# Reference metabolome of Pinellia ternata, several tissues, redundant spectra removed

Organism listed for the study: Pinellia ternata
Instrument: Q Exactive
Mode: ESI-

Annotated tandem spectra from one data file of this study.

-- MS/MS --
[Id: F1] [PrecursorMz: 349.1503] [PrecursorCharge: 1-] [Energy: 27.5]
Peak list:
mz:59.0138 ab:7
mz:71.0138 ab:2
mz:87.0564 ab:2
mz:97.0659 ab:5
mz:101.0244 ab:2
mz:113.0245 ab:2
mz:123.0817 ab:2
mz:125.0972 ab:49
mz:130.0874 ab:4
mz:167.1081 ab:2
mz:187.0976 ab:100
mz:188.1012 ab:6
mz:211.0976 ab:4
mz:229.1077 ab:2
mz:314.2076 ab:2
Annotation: Ion formula C15H25O9-; adduct and structure open. Likely class: Fatty Acyls.
Peak formulas, by exact mass: m/z 211.0976 C11H15O4- | m/z 187.0976 C9H15O4- | m/z 125.0972 C8H13O- | m/z 97.0659 C6H9O- | m/z 59.0138 C2H3O2-

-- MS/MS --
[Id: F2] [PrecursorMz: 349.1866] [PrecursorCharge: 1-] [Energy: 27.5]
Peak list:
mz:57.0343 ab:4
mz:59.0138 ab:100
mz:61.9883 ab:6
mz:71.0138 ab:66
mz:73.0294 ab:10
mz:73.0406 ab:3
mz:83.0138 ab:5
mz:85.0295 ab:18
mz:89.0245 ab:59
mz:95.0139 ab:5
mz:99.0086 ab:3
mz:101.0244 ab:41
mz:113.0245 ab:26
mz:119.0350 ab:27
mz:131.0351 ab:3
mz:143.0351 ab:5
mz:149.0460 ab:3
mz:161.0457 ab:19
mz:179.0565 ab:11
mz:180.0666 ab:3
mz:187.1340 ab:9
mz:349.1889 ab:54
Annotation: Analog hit: 2-(6-hydroxy-2,6-dimethylocta-2,7-dienoxy)-6-(hydroxymethyl)oxane-3,4,5-triol | C=CC(C)(O)CCC=C(C)COC1OC(CO)C(O)C(O)C1O | [M-H]- | delta +18.0106 | +H2O. Ion formula C16H29O8-. Suggests water added: a hydrated form, or a less dehydrated ion of the same compound.
Peak formulas, by exact mass: m/z 349.1889 precursor | m/z 187.1340 C10H19O3- | m/z 179.0565 C6H11O6- | m/z 161.0457 C6H9O5- | m/z 149.0460 C5H9O5- | m/z 143.0351 C6H7O4- | m/z 131.0351 C5H7O4- | m/z 119.0350 C4H7O4- | m/z 113.0245 C5H5O3- | m/z 101.0244 C4H5O3- | m/z 99.0086 C4H3O3- | m/z 95.0139 C5H3O2- | m/z 89.0245 C3H5O3- | m/z 85.0295 C4H5O2- | m/z 83.0138 C4H3O2- | m/z 73.0294 C3H5O2- | m/z 71.0138 C3H3O2- | m/z 59.0138 C2H3O2- | m/z 57.0343 C3H5O-

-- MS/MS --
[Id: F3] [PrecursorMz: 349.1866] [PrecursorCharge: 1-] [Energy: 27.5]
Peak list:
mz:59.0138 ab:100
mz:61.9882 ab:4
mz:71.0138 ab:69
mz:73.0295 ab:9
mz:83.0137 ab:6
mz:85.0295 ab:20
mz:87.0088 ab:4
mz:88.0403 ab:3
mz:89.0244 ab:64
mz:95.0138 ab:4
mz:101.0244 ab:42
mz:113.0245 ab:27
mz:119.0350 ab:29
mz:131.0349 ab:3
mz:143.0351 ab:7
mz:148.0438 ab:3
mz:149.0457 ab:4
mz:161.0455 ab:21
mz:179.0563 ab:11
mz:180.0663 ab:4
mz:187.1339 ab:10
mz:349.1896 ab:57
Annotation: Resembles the [M-H]- spectrum of 2-(6-hydroxy-2,6-dimethylocta-2,7-dienoxy)-6-(hydroxymethyl)oxane-3,4,5-triol (C=CC(C)(O)CCC=C(C)COC1OC(CO)C(O)C(O)C1O, m/z 331.1762); the precursor differs by +H2O. Ion formula C16H29O8-. Suggests water added: a hydrated form, or a less dehydrated ion of the same compound. Treat the relationship as a lead only.
Peak formulas, by exact mass: m/z 349.1896 precursor | m/z 187.1339 C10H19O3- | m/z 179.0563 C6H11O6- | m/z 161.0455 C6H9O5- | m/z 149.0457 C5H9O5- | m/z 143.0351 C6H7O4- | m/z 131.0349 C5H7O4- | m/z 119.0350 C4H7O4- | m/z 113.0245 C5H5O3- | m/z 101.0244 C4H5O3- | m/z 95.0138 C5H3O2- | m/z 89.0244 C3H5O3- | m/z 87.0088 C3H3O3- | m/z 85.0295 C4H5O2- | m/z 83.0137 C4H3O2- | m/z 73.0295 C3H5O2- | m/z 71.0138 C3H3O2- | m/z 59.0138 C2H3O2-

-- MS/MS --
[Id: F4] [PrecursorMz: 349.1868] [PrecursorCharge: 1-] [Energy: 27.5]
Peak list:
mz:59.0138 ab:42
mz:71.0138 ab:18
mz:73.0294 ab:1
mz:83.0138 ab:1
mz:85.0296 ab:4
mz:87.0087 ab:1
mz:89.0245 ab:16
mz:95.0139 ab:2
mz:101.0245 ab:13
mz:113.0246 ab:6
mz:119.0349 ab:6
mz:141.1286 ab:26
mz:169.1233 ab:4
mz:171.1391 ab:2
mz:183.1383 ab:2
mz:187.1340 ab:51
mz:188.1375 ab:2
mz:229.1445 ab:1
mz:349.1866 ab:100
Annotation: Ion formula C16H29O8-; adduct and structure open. Likely class: Fatty Acyls.
Peak formulas, by exact mass: m/z 349.1866 precursor | m/z 187.1340 C10H19O3- | m/z 183.1383 C11H19O2- | m/z 169.1233 C10H17O2- | m/z 141.1286 C9H17O- | m/z 119.0349 C4H7O4- | m/z 113.0246 C5H5O3- | m/z 101.0245 C4H5O3- | m/z 89.0245 C3H5O3- | m/z 85.0296 C4H5O2- | m/z 71.0138 C3H3O2- | m/z 59.0138 C2H3O2-

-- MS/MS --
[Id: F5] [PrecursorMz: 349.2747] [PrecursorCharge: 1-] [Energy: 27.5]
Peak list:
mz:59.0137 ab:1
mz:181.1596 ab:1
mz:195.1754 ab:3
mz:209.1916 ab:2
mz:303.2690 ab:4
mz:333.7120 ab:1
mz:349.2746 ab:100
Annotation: Ion formula C22H37O3-; adduct and structure open.
Peak formulas, by exact mass: m/z 349.2746 precursor | m/z 303.2690 C21H35O- (CH2O2 lost) | m/z 209.1916 C14H25O- | m/z 195.1754 C13H23O- | m/z 181.1596 C12H21O- | m/z 59.0137 C2H3O2-

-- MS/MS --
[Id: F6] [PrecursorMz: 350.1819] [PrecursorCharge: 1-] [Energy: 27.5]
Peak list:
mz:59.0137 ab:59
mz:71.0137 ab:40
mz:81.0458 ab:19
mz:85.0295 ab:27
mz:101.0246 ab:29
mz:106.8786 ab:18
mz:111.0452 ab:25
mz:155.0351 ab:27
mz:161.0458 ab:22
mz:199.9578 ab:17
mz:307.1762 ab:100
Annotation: Best ion formula, uncertain: C15H28NO8-.
Peak formulas, by exact mass: m/z 307.1762 C14H27O7- (HNCO lost) | m/z 161.0458 C6H9O5- | m/z 155.0351 C7H7O4- | m/z 111.0452 C6H7O2- | m/z 101.0246 C4H5O3- | m/z 85.0295 C4H5O2- | m/z 71.0137 C3H3O2- | m/z 59.0137 C2H3O2-
Candidates for C15H29NO8 [M-H]-, with the chance of each: CCCC(O)C(COC1OC(CO)C(O)C(O)C1O)NC(=O)CC, p=0.14 | other, p=0.86

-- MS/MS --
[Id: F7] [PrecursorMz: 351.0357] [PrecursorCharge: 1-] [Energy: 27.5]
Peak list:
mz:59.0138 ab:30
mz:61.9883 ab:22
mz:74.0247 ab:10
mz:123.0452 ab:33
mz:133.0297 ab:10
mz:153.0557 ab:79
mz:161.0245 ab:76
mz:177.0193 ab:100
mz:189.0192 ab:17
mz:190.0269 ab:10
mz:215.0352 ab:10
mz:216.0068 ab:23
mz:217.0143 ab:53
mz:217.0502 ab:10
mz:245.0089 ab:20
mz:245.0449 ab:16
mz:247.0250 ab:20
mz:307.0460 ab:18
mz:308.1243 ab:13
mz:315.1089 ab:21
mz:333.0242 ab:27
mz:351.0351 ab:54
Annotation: Ion formula C15H11O10-; adduct and structure open.
Peak formulas, by exact mass: m/z 351.0351 precursor | m/z 307.0460 C14H11O8- (CO2 lost) | m/z 247.0250 C12H7O6- | m/z 245.0449 C13H9O5- | m/z 217.0502 C12H9O4- | m/z 215.0352 C12H7O4- | m/z 190.0269 C10H6O4-• | m/z 177.0193 C9H5O4- | m/z 161.0245 C9H5O3- | m/z 133.0297 C8H5O2- | m/z 123.0452 C7H7O2- | m/z 59.0138 C2H3O2-

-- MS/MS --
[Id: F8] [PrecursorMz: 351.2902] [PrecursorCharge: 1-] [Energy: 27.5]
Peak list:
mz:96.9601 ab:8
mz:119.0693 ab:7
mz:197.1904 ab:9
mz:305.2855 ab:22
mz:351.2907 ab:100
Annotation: Ion formula C22H39O3-; adduct and structure open. Likely class: Fatty Acyls.
Peak formulas, by exact mass: m/z 351.2907 precursor | m/z 305.2855 C21H37O- (CH2O2 lost) | m/z 197.1904 C13H25O-

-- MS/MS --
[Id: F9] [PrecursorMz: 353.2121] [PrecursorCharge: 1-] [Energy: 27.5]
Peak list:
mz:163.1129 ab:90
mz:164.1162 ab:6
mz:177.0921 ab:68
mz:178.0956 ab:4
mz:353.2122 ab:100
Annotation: C23H29O3-; most likely C23H30O3 as [M-H]-. No structure assigned. Likely class: Benzene and substituted derivatives.
Peak formulas, by exact mass: m/z 353.2122 precursor | m/z 177.0921 C11H13O2- | m/z 163.1129 C11H15O-
Candidates for C23H30O3 [M-H]-, with the chance of each: Cc1cc(Cc2cc(C)cc(C(C)(C)C=O)c2O)c(O)c(C(C)(C)C)c1 (in silico), p=0.10 | Cc1cc(C(C)(C)C)cc(Cc2cc(C(C)(C)C)cc(C=O)c2O)c1O, p=0.09 | Cc1cc(Cc2cc(C=O)cc(C(C)(C)C)c2O)c(O)c(C(C)(C)C)c1 (in silico), p=0.04 | bis(3-tert-butyl-2-hydroxy-5-methylphenyl)methanone, Cc1cc(C(=O)c2cc(C)cc(C(C)(C)C)c2O)c(O)c(C(C)(C)C)c1, p=0.03 | other, p=0.74

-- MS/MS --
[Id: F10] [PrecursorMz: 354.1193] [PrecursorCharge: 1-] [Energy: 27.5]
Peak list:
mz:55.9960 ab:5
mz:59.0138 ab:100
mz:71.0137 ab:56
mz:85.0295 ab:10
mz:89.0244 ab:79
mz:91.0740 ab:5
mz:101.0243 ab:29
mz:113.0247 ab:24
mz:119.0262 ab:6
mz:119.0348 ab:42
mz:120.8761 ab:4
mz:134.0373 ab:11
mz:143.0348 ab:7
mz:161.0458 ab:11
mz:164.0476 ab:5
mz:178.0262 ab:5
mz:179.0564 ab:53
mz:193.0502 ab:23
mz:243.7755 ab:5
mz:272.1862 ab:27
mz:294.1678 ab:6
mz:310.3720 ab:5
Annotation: Ion formula C16H20NO8-; adduct and structure open.
Peak formulas, by exact mass: m/z 193.0502 C10H9O4- | m/z 179.0564 C6H11O6- | m/z 161.0458 C6H9O5- | m/z 143.0348 C6H7O4- | m/z 134.0373 C8H6O2-• | m/z 119.0348 C4H7O4- | m/z 113.0247 C5H5O3- | m/z 101.0243 C4H5O3- | m/z 89.0244 C3H5O3- | m/z 85.0295 C4H5O2- | m/z 71.0137 C3H3O2- | m/z 59.0138 C2H3O2-

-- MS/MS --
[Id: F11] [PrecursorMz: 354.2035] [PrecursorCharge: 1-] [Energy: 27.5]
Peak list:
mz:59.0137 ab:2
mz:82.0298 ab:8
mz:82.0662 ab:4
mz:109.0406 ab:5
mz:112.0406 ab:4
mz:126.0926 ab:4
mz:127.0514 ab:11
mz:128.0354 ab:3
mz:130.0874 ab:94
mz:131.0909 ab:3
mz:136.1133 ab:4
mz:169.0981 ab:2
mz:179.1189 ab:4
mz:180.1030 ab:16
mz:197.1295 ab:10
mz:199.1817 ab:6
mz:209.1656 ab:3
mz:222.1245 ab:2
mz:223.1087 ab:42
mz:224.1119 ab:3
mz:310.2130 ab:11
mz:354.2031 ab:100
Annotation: Ion formula C17H28N3O5-; adduct and structure open.
Peak formulas, by exact mass: m/z 354.2031 precursor | m/z 310.2130 C16H28N3O3- (CO2 lost) | m/z 223.1087 C11H15N2O3- | m/z 199.1817 C11H23N2O- | m/z 197.1295 C10H17N2O2- | m/z 180.1030 C10H14NO2- | m/z 179.1189 C10H15N2O- | m/z 136.1133 C9H14N- | m/z 130.0874 C6H12NO2- | m/z 127.0514 C5H7N2O2- | m/z 126.0926 C7H12NO- | m/z 112.0406 C5H6NO2- | m/z 109.0406 C5H5N2O- | m/z 82.0662 C5H8N- | m/z 82.0298 C4H4NO-

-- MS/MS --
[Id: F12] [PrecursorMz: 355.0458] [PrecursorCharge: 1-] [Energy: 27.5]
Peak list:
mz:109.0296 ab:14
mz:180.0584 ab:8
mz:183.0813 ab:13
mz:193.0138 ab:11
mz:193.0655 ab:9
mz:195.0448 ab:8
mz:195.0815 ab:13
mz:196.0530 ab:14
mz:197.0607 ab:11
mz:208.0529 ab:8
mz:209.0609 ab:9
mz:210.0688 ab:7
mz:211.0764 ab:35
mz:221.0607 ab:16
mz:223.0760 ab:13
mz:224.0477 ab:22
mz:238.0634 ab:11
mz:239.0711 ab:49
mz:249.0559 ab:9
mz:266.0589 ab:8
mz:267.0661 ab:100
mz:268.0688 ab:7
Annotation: C18H11O8-; most likely C18H12O8 as [M-H]-. No structure assigned.
Peak formulas, by exact mass: m/z 267.0661 C16H11O4- (C2O4 lost) | m/z 249.0559 C16H9O3- | m/z 239.0711 C15H11O3- | m/z 238.0634 C15H10O3-• | m/z 224.0477 C14H8O3-• | m/z 223.0760 C15H11O2- | m/z 221.0607 C15H9O2- | m/z 209.0609 C14H9O2- | m/z 196.0530 C13H8O2-• | m/z 195.0448 C13H7O2- | m/z 193.0655 C14H9O- | m/z 193.0138 C9H5O5- | m/z 109.0296 C6H5O2-
Candidates for C18H12O8 [M-H]-, with the chance of each: Cc1ccc(C=O)c2c1C(=O)Oc1c(C)c(O)c3c(c1O2)C(O)OC3=O, p=0.16 | other, p=0.84
